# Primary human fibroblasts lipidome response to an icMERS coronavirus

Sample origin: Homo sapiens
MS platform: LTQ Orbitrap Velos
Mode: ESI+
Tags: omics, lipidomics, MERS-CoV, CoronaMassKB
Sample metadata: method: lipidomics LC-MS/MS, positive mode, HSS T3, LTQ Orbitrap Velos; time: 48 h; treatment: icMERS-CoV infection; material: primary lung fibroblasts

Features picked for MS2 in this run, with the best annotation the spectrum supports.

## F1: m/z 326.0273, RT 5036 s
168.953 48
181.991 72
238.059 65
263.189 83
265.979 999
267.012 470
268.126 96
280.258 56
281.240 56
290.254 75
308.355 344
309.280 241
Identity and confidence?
Unassigned.

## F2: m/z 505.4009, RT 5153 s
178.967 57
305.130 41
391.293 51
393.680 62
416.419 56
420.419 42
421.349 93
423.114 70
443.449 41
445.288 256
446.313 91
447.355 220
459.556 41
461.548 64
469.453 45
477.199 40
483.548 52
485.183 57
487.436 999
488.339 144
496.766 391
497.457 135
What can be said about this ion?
No confident match or formula.

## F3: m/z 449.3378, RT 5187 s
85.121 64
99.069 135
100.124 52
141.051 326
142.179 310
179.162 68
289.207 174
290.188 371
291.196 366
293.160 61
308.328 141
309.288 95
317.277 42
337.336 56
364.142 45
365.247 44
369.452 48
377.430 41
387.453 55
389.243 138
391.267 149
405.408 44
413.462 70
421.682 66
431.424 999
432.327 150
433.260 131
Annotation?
Unassigned.

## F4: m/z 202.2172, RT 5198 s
142.160 999 C9H20N+ (loss of C3H8O)
157.138 48
184.131 485
185.114 409
Which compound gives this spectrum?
Likely formula C12H27NO ([M+H]+, ion C12H28NO+). Estimated probability 0.96.
